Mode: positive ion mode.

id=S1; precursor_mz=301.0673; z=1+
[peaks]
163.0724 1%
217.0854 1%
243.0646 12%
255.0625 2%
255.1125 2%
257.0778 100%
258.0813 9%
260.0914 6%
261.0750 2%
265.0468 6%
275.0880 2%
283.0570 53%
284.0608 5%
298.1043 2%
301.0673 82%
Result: C14H14NaO6+; most likely C14H14O6 as [M+Na]+. No structure assigned. Confidence 0.97. Retention 3.5 min.
Candidates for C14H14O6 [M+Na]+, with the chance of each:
  Alternarienonic acid, COc1cc(O)c(C(=O)O)c(C2=C(C)CC(O)C2=O)c1 0.12
  COc1cc(O)c2c(c1)C(C(=O)O)=C(C)CC(O)C2=O 0.03
  other 0.85
Peak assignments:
  243.0646 = C14H11O4+ (loss of H3NaO2)
  257.0778 = C13H14NaO4+ (loss of CO2)
  283.0570 = C14H12NaO5+ (loss of H2O)
  301.0673 = precursor

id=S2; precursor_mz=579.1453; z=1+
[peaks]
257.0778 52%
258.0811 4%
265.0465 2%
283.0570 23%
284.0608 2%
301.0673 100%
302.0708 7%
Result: The ion is C28H28NaO12+. Confidence 0.97. Retention 3.5 min.
Peak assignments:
  257.0778 = C13H14NaO4+
  283.0570 = C14H12NaO5+
  301.0673 = C14H14NaO6+

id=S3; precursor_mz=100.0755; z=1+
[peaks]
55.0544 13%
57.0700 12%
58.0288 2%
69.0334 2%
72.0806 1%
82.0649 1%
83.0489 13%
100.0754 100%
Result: The ion is C5H10NO+. Confidence 1.00. Retention 3.5 min.
Peak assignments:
  55.0544 = C4H7+ (loss of CH3NO)
  57.0700 = C4H9+ (loss of HNCO)
  58.0288 = C2H4NO+ (loss of C3H6)
  69.0334 = C4H5O+ (loss of CH5N)
  72.0806 = C4H10N+ (loss of CO)
  82.0649 = C5H8N+ (loss of H2O)
  83.0489 = C5H7O+ (loss of NH3)
  100.0754 = precursor

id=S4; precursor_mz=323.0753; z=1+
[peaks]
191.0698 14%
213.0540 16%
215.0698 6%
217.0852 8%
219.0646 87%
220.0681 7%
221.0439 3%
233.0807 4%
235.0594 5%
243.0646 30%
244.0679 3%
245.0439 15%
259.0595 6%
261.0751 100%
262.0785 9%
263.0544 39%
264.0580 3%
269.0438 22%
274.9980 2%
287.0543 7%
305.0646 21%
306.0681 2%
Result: The ion is C15H15O8+. Confidence 1.00. Retention 3.6 min.
Peak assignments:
  191.0698 = C11H11O3+
  213.0540 = C13H9O3+
  215.0698 = C13H11O3+
  217.0852 = C13H13O3+
  219.0646 = C12H11O4+
  233.0807 = C13H13O4+ (loss of C2H2O4)
  235.0594 = C12H11O5+ (loss of C3H4O3)
  243.0646 = C14H11O4+ (loss of CH4O4)
  245.0439 = C13H9O5+ (loss of C2H6O3)
  259.0595 = C14H11O5+ (loss of CH2O2 + H2O)
  261.0751 = C14H13O5+ (loss of CH2O3)
  263.0544 = C13H11O6+ (loss of C2H4O2)
  269.0438 = C15H9O5+ (loss of 3 H2O)
  287.0543 = C15H11O6+ (loss of 2 H2O)
  305.0646 = C15H13O7+ (loss of H2O)

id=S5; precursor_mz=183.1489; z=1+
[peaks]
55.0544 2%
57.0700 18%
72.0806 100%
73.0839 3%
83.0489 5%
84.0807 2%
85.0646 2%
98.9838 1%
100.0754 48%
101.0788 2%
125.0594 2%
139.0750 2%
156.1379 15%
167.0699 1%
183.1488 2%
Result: The ion is C10H19N2O+. Confidence 1.00. Retention 3.6 min.
Peak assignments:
  57.0700 = C4H9+
  72.0806 = C4H10N+
  83.0489 = C5H7O+
  100.0754 = C5H10NO+ (loss of C5H9N)
  156.1379 = C9H18NO+ (loss of HCN)
  183.1488 = precursor

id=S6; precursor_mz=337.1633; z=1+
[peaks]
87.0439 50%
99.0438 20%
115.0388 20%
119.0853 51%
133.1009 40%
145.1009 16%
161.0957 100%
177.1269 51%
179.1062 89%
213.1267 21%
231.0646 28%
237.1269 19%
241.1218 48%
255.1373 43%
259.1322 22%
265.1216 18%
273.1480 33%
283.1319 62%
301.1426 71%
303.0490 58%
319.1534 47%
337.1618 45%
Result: C18H25O6+; most likely C18H24O6 as [M+H]+. No structure assigned. Confidence 0.80. Retention 3.6 min.
Peak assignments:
  87.0439 = C4H7O2+
  99.0438 = C5H7O2+
  115.0388 = C5H7O3+
  119.0853 = C9H11+
  133.1009 = C10H13+
  145.1009 = C11H13+
  161.0957 = C11H13O+
  177.1269 = C12H17O+
  179.1062 = C11H15O2+
  213.1267 = C15H17O+
  237.1269 = C17H17O+
  241.1218 = C16H17O2+ (loss of C2H8O4)
  255.1373 = C17H19O2+ (loss of CH6O4)
  259.1322 = C16H19O3+ (loss of C2H6O3)
  265.1216 = C18H17O2+ (loss of H8O4)
  273.1480 = C17H21O3+ (loss of CH2O2 + H2O)
  283.1319 = C18H19O3+ (loss of 3 H2O)
  301.1426 = C18H21O4+ (loss of 2 H2O)
  319.1534 = C18H23O5+ (loss of H2O)
  337.1618 = precursor

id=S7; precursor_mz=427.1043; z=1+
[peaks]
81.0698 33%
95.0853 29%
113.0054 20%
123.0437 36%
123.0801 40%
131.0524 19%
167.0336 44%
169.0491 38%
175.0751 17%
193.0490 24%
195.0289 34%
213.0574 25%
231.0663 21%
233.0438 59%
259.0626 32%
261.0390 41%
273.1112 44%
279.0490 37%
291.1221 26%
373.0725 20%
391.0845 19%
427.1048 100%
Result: C19H23O9S+; most likely C19H22O9S as [M+H]+. No structure assigned. Confidence 0.96. Retention 3.6 min.
Candidates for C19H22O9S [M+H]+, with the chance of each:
  Cyclosulfoxicurvularin, CC1CCCC2C(C(=O)c3c(O)cc(O)cc3CC(=O)O1)C(O)(C(=O)O)C[S+]2[O-] 0.20
  other 0.80
Peak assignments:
  81.0698 = C6H9+
  95.0853 = C7H11+
  113.0054 = C5H5OS+
  123.0437 = C7H7O2+
  123.0801 = C8H11O+
  131.0524 = C6H11OS+
  167.0336 = C8H7O4+
  169.0491 = C8H9O4+
  175.0751 = C11H11O2+
  193.0490 = C10H9O4+
  195.0289 = C9H7O5+
  213.0574 = C10H13O3S+
  233.0438 = C12H9O5+
  259.0626 = C11H15O5S+
  261.0390 = C13H9O6+
  273.1112 = C16H17O4+
  279.0490 = C13H11O7+
  291.1221 = C16H19O5+
  373.0725 = C19H17O6S+ (loss of 3 H2O)
  391.0845 = C19H19O7S+ (loss of 2 H2O)
  427.1048 = precursor

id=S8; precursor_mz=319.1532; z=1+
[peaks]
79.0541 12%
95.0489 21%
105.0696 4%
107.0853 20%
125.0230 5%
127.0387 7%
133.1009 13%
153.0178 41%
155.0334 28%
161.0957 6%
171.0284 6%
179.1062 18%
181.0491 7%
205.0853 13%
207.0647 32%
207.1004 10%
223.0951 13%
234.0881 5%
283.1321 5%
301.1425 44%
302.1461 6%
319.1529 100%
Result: The ion is C18H23O5+. Confidence 1.00. Retention 3.6 min.
Peak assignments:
  79.0541 = C6H7+
  95.0489 = C6H7O+
  105.0696 = C8H9+
  107.0853 = C8H11+
  125.0230 = C6H5O3+
  127.0387 = C6H7O3+
  133.1009 = C10H13+
  153.0178 = C7H5O4+
  155.0334 = C7H7O4+
  161.0957 = C11H13O+
  171.0284 = C7H7O5+
  179.1062 = C11H15O2+
  181.0491 = C9H9O4+
  205.0853 = C12H13O3+
  207.0647 = C11H11O4+
  207.1004 = C12H15O3+
  223.0951 = C12H15O4+ (loss of C6H8O)
  234.0881 = C13H14O4+•
  283.1321 = C18H19O3+ (loss of 2 H2O)
  301.1425 = C18H21O4+ (loss of H2O)
  319.1529 = precursor

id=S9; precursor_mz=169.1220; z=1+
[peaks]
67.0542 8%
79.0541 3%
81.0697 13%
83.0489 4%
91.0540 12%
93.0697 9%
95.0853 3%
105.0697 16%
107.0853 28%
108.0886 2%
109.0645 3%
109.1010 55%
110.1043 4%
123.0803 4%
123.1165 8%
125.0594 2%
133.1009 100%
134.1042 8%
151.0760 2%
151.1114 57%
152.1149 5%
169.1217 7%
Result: The ion is C10H17O2+. Likely class: Lactones. Confidence 1.00. Retention 3.6 min.
Peak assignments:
  67.0542 = C5H7+
  81.0697 = C6H9+ (loss of C4H8O2)
  91.0540 = C7H7+ (loss of C3H10O2)
  93.0697 = C7H9+ (loss of C3H8O2)
  105.0697 = C8H9+ (loss of C2H8O2)
  107.0853 = C8H11+ (loss of C2H6O2)
  109.1010 = C8H13+ (loss of C2H4O2)
  123.1165 = C9H15+ (loss of CH2O2)
  133.1009 = C10H13+ (loss of 2 H2O)
  151.1114 = C10H15O+ (loss of H2O)
  169.1217 = precursor

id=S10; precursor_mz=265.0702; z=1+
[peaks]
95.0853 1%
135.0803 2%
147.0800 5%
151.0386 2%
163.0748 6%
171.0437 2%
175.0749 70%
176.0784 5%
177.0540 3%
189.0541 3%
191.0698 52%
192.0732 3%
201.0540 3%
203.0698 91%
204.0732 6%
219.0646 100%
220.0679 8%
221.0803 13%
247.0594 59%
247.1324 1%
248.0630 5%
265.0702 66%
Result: C13H13O6+; most likely C13H12O6 as [M+H]+. No structure assigned. Confidence 0.95. Retention 3.7 min.
Candidates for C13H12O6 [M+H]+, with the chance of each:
  COc1cc(O)c2c(c1)C1OC(=O)CC1(C)OC2=O 0.26
  other 0.74
Peak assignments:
  147.0800 = C10H11O+
  163.0748 = C10H11O2+
  175.0749 = C11H11O2+ (loss of C2H2O4)
  191.0698 = C11H11O3+ (loss of C2H2O3)
  203.0698 = C12H11O3+ (loss of CH2O3)
  219.0646 = C12H11O4+ (loss of CH2O2)
  221.0803 = C12H13O4+ (loss of CO2)
  247.0594 = C13H11O5+ (loss of H2O)
  265.0702 = precursor

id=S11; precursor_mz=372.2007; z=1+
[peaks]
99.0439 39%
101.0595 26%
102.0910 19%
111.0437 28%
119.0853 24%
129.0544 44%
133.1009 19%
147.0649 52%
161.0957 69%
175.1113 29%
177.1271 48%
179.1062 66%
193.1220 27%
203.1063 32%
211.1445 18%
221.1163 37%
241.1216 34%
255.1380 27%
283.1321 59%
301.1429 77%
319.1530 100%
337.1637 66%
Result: The ion is C18H30NO7+. Confidence 1.00. Retention 3.7 min.
Peak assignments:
  99.0439 = C5H7O2+
  101.0595 = C5H9O2+
  111.0437 = C6H7O2+
  119.0853 = C9H11+
  129.0544 = C6H9O3+
  133.1009 = C10H13+
  147.0649 = C6H11O4+
  161.0957 = C11H13O+
  175.1113 = C12H15O+
  177.1271 = C12H17O+
  179.1062 = C11H15O2+
  193.1220 = C12H17O2+
  203.1063 = C13H15O2+
  221.1163 = C13H17O3+
  241.1216 = C16H17O2+
  255.1380 = C17H19O2+
  283.1321 = C18H19O3+ (loss of H11NO4)
  301.1429 = C18H21O4+ (loss of H9NO3)
  319.1530 = C18H23O5+ (loss of 2 H2O + NH3)
  337.1637 = C18H25O6+ (loss of H2O + NH3)

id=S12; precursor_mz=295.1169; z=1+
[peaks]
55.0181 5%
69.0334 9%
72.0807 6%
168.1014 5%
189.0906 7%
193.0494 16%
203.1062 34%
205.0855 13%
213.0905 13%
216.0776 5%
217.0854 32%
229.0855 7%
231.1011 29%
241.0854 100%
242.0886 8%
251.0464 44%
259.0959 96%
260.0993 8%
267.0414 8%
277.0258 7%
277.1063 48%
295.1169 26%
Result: C15H19O6+; most likely C15H18O6 as [M+H]+. No structure assigned. Confidence 0.98. Retention 3.7 min.
Candidates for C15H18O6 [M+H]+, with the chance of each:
  COc1cc(O)c2c(c1)C1CC(O)C(O)CC1(C)OC2=O 0.29
  Scytalol A, COc1cc(O)c2c(c1)C(O)C1CC(C)(O)OCC1C2=O 0.03
  other 0.68
Peak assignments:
  55.0181 = C3H3O+
  69.0334 = C4H5O+
  189.0906 = C12H13O2+
  193.0494 = C10H9O4+
  203.1062 = C13H15O2+ (loss of C2H4O4)
  205.0855 = C12H13O3+ (loss of C3H6O3)
  213.0905 = C14H13O2+ (loss of CH6O4)
  217.0854 = C13H13O3+ (loss of C2H6O3)
  229.0855 = C14H13O3+ (loss of CH6O3)
  231.1011 = C14H15O3+ (loss of CH2O2 + H2O)
  241.0854 = C15H13O3+ (loss of 3 H2O)
  259.0959 = C15H15O4+ (loss of 2 H2O)
  277.1063 = C15H17O5+ (loss of H2O)
  295.1169 = precursor

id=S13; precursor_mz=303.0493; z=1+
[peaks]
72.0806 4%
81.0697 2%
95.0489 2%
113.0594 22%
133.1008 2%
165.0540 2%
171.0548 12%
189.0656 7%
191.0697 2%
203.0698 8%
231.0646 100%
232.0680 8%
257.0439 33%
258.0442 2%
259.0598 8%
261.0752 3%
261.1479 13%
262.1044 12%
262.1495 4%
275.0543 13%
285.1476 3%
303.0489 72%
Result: The ion is C15H11O7+. Confidence 1.00. Retention 3.7 min.
Peak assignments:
  203.0698 = C12H11O3+ (loss of C3O4)
  231.0646 = C13H11O4+ (loss of C2O3)
  257.0439 = C14H9O5+ (loss of CH2O2)
  259.0598 = C14H11O5+ (loss of CO2)
  275.0543 = C14H11O6+ (loss of CO)
  303.0489 = precursor

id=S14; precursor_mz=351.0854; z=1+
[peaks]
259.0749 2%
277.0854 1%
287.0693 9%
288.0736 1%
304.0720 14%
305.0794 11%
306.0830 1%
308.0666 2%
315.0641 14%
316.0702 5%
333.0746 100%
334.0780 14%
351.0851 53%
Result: The ion is C20H15O6+. Confidence 1.00. Retention 3.7 min.
Peak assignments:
  287.0693 = C19H11O3+ (loss of CH2O2 + H2O)
  304.0720 = C19H12O4+•
  305.0794 = C19H13O4+ (loss of CH2O2)
  315.0641 = C20H11O4+ (loss of 2 H2O)
  333.0746 = C20H13O5+ (loss of H2O)
  351.0851 = precursor

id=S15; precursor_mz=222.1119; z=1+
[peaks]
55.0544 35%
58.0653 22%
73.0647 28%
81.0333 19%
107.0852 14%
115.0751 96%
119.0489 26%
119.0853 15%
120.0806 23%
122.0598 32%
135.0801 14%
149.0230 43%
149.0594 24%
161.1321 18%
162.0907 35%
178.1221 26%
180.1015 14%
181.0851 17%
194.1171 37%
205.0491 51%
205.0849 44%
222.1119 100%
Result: The ion is C12H16NO3+. Confidence 0.98. Retention 3.7 min.
Peak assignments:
  55.0544 = C4H7+
  58.0653 = C3H8N+
  73.0647 = C4H9O+
  81.0333 = C5H5O+
  107.0852 = C8H11+
  115.0751 = C6H11O2+
  119.0489 = C8H7O+
  119.0853 = C9H11+
  120.0806 = C8H10N+
  122.0598 = C7H8NO+
  135.0801 = C9H11O+ (loss of C3H5NO2)
  149.0230 = C8H5O3+ (loss of C4H11N)
  149.0594 = C9H9O2+ (loss of C3H7NO)
  162.0907 = C10H12NO+ (loss of C2H4O2)
  178.1221 = C11H16NO+ (loss of CO2)
  180.1015 = C10H14NO2+ (loss of C2H2O)
  181.0851 = C10H13O3+ (loss of C2H3N)
  194.1171 = C11H16NO2+ (loss of CO)
  205.0849 = C12H13O3+ (loss of NH3)
  222.1119 = precursor

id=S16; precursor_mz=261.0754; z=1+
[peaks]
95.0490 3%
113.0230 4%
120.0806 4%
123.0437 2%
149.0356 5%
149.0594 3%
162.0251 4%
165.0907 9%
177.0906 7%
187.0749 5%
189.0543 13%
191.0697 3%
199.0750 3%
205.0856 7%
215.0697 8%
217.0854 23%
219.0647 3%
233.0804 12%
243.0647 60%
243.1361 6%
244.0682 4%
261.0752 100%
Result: The ion is C14H13O5+. Confidence 1.00. Retention 3.8 min.
Peak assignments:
  95.0490 = C6H7O+
  113.0230 = C5H5O3+
  123.0437 = C7H7O2+
  149.0594 = C9H9O2+
  177.0906 = C11H13O2+ (loss of C3O3)
  187.0749 = C12H11O2+ (loss of C2H2O3)
  189.0543 = C11H9O3+ (loss of C3H4O2)
  191.0697 = C11H11O3+ (loss of C3H2O2)
  199.0750 = C13H11O2+ (loss of CH2O3)
  205.0856 = C12H13O3+ (loss of C2O2)
  215.0697 = C13H11O3+ (loss of CH2O2)
  217.0854 = C13H13O3+ (loss of CO2)
  219.0647 = C12H11O4+ (loss of C2H2O)
  233.0804 = C13H13O4+ (loss of CO)
  243.0647 = C14H11O4+ (loss of H2O)
  261.0752 = precursor

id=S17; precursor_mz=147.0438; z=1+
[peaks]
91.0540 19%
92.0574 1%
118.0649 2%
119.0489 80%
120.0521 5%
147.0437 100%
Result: The ion is C9H7O2+. Confidence 1.00. Retention 3.8 min.
Peak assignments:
  91.0540 = C7H7+ (loss of C2O2)
  119.0489 = C8H7O+ (loss of CO)
  147.0437 = precursor

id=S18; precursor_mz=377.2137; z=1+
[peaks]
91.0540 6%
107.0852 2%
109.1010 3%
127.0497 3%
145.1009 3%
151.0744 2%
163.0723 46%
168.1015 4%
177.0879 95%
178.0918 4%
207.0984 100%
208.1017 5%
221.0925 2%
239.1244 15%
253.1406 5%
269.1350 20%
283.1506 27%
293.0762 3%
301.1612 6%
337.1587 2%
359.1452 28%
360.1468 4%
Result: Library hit: COCN(CO)c1nc(N(COC)COC)nc(N(COC)COC)n1; C14H28N6O6; [M+H]+. Retention 3.8 min.
Peak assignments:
  107.0852 = C8H11+
  109.1010 = C8H13+
  163.0723 = C6H7N6+
  177.0879 = C7H9N6+
  207.0984 = C8H11N6O+
  283.1506 = C11H19N6O3+ (loss of C3H10O3)
  301.1612 = C11H21N6O4+ (loss of C3H8O2)

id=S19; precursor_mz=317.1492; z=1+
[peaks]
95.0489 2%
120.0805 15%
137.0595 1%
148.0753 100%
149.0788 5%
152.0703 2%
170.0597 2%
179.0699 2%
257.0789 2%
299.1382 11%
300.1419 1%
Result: Ion formula probably C17H21N2O4+. Confidence 0.81. Retention 3.9 min.
Peak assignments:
  120.0805 = C8H10N+
  148.0753 = C9H10NO+
  299.1382 = C17H19N2O3+ (loss of H2O)

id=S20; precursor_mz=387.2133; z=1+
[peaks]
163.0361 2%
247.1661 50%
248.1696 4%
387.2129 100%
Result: C21H32NaO5+; most likely C21H32O5 as [M+Na]+. No structure assigned. Confidence 0.98. Retention 3.9 min.
Candidates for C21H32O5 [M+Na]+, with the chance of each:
  Talarolutin B, CC1CC(=O)C2=C(O1)OC1(C)CCC3C(C)(C)C(O)CC(O)C3(C)C1C2 0.22
  Tricycloalternarene 6a, CC(CCC(O)C(C)(C)O)C1=CCC2(C)OC3=C(CC12)C(=O)CCC3O 0.11
  Tricycloalternarene E, CC(CO)CCCC(C)C1=CCC2(C)OC3=C(CC12O)C(=O)C(O)CC3 0.11
  Tricycloalternarene 6b, CC(CCC(O)C(C)(C)O)C1=CCC2(C)OC3=C(CC12)C(=O)C(O)CC3 0.08
  other 0.48
Peak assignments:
  247.1661 = C14H24NaO2+
  387.2129 = precursor

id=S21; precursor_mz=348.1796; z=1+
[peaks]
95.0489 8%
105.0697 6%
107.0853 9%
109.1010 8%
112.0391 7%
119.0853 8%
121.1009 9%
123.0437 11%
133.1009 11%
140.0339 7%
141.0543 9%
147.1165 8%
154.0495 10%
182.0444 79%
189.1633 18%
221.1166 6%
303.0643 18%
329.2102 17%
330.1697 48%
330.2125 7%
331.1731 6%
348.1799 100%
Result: C19H26NO5+; most likely C19H25NO5 as [M+H]+. No structure assigned. Confidence 0.95. Retention 3.9 min.
Peak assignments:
  95.0489 = C6H7O+
  105.0697 = C8H9+
  107.0853 = C8H11+
  109.1010 = C8H13+
  112.0391 = C5H6NO2+
  119.0853 = C9H11+
  123.0437 = C7H7O2+
  133.1009 = C10H13+
  140.0339 = C6H6NO3+
  141.0543 = C7H9O3+
  147.1165 = C11H15+
  154.0495 = C7H8NO3+
  182.0444 = C8H8NO4+
  189.1633 = C14H21+
  221.1166 = C13H17O3+
  330.1697 = C19H24NO4+ (loss of H2O)
  348.1799 = precursor

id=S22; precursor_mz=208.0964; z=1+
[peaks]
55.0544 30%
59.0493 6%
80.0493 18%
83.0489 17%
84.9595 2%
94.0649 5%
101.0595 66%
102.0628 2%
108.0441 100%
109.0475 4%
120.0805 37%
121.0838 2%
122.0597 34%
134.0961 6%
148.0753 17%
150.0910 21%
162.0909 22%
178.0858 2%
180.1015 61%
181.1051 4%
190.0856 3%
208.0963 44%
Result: The ion is C11H14NO3+. Confidence 0.99. Retention 3.9 min.
Peak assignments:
  55.0544 = C4H7+
  59.0493 = C3H7O+
  80.0493 = C5H6N+
  83.0489 = C5H7O+
  94.0649 = C6H8N+
  101.0595 = C5H9O2+
  108.0441 = C6H6NO+
  120.0805 = C8H10N+ (loss of C3H4O3)
  122.0597 = C7H8NO+ (loss of C4H6O2)
  134.0961 = C9H12N+ (loss of C2H2O3)
  148.0753 = C9H10NO+ (loss of C2H4O2)
  150.0910 = C9H12NO+ (loss of C2H2O2)
  162.0909 = C10H12NO+ (loss of CH2O2)
  180.1015 = C10H14NO2+ (loss of CO)
  208.0963 = precursor

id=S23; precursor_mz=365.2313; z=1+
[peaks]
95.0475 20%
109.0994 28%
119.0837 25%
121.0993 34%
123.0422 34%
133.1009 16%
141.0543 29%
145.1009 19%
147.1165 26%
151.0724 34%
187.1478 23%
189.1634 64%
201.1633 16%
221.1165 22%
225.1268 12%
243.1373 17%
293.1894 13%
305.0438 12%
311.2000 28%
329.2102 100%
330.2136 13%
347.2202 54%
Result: C21H33O5+; most likely C21H32O5 as [M+H]+. No structure assigned. Confidence 0.94. Retention 3.9 min.
Peak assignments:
  133.1009 = C10H13+
  141.0543 = C7H9O3+
  145.1009 = C11H13+
  147.1165 = C11H15+
  187.1478 = C14H19+
  189.1634 = C14H21+
  201.1633 = C15H21+
  221.1165 = C13H17O3+
  293.1894 = C21H25O+ (loss of H8O4)
  311.2000 = C21H27O2+ (loss of 3 H2O)
  329.2102 = C21H29O3+ (loss of 2 H2O)
  347.2202 = C21H31O4+ (loss of H2O)

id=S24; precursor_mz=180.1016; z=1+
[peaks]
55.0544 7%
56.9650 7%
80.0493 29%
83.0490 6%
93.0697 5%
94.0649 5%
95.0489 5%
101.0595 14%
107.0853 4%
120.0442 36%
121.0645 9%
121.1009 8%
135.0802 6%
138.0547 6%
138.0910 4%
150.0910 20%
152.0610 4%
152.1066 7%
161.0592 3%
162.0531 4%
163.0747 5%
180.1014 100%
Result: The ion is C10H14NO2+. Confidence 0.99. Retention 3.9 min.
Peak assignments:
  55.0544 = C4H7+
  80.0493 = C5H6N+
  83.0490 = C5H7O+ (loss of C5H7NO)
  93.0697 = C7H9+ (loss of C3H5NO2)
  94.0649 = C6H8N+ (loss of C4H6O2)
  95.0489 = C6H7O+ (loss of C4H7NO)
  101.0595 = C5H9O2+ (loss of C5H5N)
  107.0853 = C8H11+ (loss of C2H3NO2)
  120.0442 = C7H6NO+ (loss of C3H8O)
  121.0645 = C8H9O+ (loss of C2H5NO)
  135.0802 = C9H11O+ (loss of CH3NO)
  138.0547 = C7H8NO2+ (loss of C3H6)
  138.0910 = C8H12NO+ (loss of C2H2O)
  150.0910 = C9H12NO+ (loss of CH2O)
  152.1066 = C9H14NO+ (loss of CO)
  163.0747 = C10H11O2+ (loss of NH3)
  180.1014 = precursor

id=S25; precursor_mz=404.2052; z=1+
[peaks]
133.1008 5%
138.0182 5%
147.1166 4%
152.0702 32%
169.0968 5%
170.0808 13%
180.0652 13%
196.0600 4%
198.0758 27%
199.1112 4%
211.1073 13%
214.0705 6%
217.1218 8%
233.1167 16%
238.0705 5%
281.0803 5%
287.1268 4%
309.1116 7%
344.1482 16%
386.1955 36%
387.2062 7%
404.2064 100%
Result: C22H30NO6+; most likely C22H29NO6 as [M+H]+. No structure assigned. Confidence 0.95. Retention 4.0 min.
Peak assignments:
  133.1008 = C10H13+
  138.0182 = C6H4NO3+
  147.1166 = C11H15+
  152.0702 = C8H10NO2+
  170.0808 = C8H12NO3+
  180.0652 = C9H10NO3+
  196.0600 = C9H10NO4+
  198.0758 = C9H12NO4+
  199.1112 = C14H15O+
  214.0705 = C9H12NO5+
  217.1218 = C14H17O2+
  233.1167 = C14H17O3+
  238.0705 = C11H12NO5+
  287.1268 = C17H19O4+
  309.1116 = C19H17O4+ (loss of C3H13NO2)
  344.1482 = C19H22NO5+ (loss of C3H8O)
  386.1955 = C22H28NO5+ (loss of H2O)
  404.2064 = precursor

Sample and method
Species: Alternaria
Mass spectrometer: Q Exactive
Material: fungal culture extract
Extract: ethyl acetate
Method: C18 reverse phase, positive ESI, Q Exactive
Time: 3 weeks
Title: Chemical and Genetic Fungal Diversity
Repository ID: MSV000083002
